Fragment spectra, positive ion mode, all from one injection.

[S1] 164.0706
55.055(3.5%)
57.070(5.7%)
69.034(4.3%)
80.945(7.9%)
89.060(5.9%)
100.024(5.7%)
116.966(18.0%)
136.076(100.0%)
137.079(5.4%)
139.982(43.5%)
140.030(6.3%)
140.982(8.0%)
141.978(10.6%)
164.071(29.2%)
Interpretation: Ion formula C9H10NO2+; adduct and structure open. Another ion of the same compound would help confirm this. Retention time: 2.8 min.
Peak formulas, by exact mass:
  69.034 C4H5O+ (C5H5NO lost)
  136.076 C8H10NO+ (CO lost)
  164.071 C9H10NO2+ precursor

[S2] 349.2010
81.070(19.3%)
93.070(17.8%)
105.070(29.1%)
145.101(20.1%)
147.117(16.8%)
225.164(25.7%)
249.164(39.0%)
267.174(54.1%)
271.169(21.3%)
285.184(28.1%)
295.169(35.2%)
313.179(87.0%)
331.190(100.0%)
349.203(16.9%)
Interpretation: C20H29O5+; most likely C20H28O5 as [M+H]+. No structure assigned. Retention time: 2.8 min.
Peak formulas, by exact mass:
  81.070 C6H9+
  93.070 C7H9+
  105.070 C8H9+
  145.101 C11H13+
  147.117 C11H15+
  225.164 C17H21+
  249.164 C19H21+
  267.174 C19H23O+ (CH6O4 lost)
  271.169 C18H23O2+ (C2H6O3 lost)
  285.184 C19H25O2+ (CH2O2 + H2O lost)
  295.169 C20H23O2+ (3 H2O lost)
  313.179 C20H25O3+ (2 H2O lost)
  331.190 C20H27O4+ (H2O lost)
  349.203 C20H29O5+ precursor

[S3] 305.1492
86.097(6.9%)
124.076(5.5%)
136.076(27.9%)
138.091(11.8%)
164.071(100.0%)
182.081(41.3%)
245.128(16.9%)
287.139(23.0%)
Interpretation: Ion formula C16H21N2O4+; adduct and structure open. Retention time: 2.9 min.
Peak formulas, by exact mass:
  86.097 C5H12N+
  124.076 C7H10NO+
  136.076 C8H10NO+
  138.091 C8H12NO+
  164.071 C9H10NO2+
  182.081 C9H12NO3+
  245.128 C14H17N2O2+ (C2H4O2 lost)
  287.139 C16H19N2O3+ (H2O lost)

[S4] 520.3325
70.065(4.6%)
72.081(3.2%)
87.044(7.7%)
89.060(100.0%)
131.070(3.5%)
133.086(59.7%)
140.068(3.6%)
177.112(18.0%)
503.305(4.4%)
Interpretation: Level 2: undecaethylene glycol | C22H46O12 | [M+NH4]+ | OCCOCCOCCOCCOCCOCCOCCOCCOCCOCCOCCO. Class: Organooxygen compounds. Retention time: 2.9 min.
Peak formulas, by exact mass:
  87.044 C4H7O2+
  89.060 C4H9O2+ (*CCOCCO)
  131.070 C6H11O3+
  133.086 C6H13O3+ (*CCOCCOCCO)
  177.112 C8H17O4+ (*CCOCCOCCOCCO)
  503.305 C22H47O12+ (NH3 lost)

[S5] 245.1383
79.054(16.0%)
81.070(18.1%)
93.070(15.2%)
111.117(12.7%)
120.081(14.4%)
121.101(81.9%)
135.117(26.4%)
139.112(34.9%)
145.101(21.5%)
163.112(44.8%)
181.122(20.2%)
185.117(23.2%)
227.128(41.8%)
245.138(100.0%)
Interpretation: C12H21O5+ fits the precursor and fragments; [M+H]+ of C12H20O5. Structure not assigned. Retention time: 2.9 min.
Peak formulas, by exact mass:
  79.054 C6H7+
  81.070 C6H9+
  93.070 C7H9+
  111.117 C8H15+
  121.101 C9H13+
  135.117 C10H15+
  139.112 C9H15O+
  145.101 C11H13+
  163.112 C11H15O+ (CH6O4 lost)
  181.122 C11H17O2+ (CH2O2 + H2O lost)
  185.117 C10H17O3+ (C2H4O2 lost)
  227.128 C12H19O4+ (H2O lost)
  245.138 C12H21O5+ precursor

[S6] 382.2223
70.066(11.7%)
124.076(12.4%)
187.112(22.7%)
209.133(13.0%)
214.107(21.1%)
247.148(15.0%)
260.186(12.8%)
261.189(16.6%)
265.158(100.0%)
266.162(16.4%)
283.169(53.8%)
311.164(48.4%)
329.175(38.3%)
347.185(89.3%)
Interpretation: Ion formula C20H32NO6+; adduct and structure open. Retention time: 2.9 min.
Peak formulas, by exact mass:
  187.112 C13H15O+
  209.133 C16H17+
  214.107 C10H16NO4+
  247.148 C19H19+
  260.186 C13H26NO4+
  265.158 C19H21O+
  283.169 C19H23O2+ (CH9NO4 lost)
  311.164 C20H23O3+ (H9NO3 lost)
  329.175 C20H25O4+ (2 H2O + NH3 lost)
  347.185 C20H27O5+ (H2O + NH3 lost)

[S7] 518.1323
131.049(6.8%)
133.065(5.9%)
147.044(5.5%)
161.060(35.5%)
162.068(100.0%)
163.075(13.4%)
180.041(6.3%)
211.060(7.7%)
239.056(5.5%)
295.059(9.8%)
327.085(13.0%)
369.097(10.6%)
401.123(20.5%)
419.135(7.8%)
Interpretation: No annotation. Retention time: 2.9 min.

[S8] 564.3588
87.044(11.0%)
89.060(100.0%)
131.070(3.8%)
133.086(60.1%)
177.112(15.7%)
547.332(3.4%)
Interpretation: [M+NH4]+, C24H50O13, OCCOCCOCCOCCOCCOCCOCCOCCOCCOCCOCCOCCO, dodecaethylene glycol [level 2]. (Organooxygen compounds). Retention time: 3.0 min.
Peak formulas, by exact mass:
  87.044 C4H7O2+
  89.060 C4H9O2+ (*CCOCCO)
  131.070 C6H11O3+
  133.086 C6H13O3+ (*CCOCCOCCO)
  177.112 C8H17O4+ (*CCOCCOCCOCCO)
  547.332 C24H51O13+ (NH3 lost)

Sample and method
Source: Mus musculus
MS platform: Q Exactive
Preparation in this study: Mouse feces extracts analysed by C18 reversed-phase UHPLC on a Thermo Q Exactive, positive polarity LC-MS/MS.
Material: feces
Genotype: wild type
Medium: high-fat diet
Study: SEED - Fpr1
Keywords: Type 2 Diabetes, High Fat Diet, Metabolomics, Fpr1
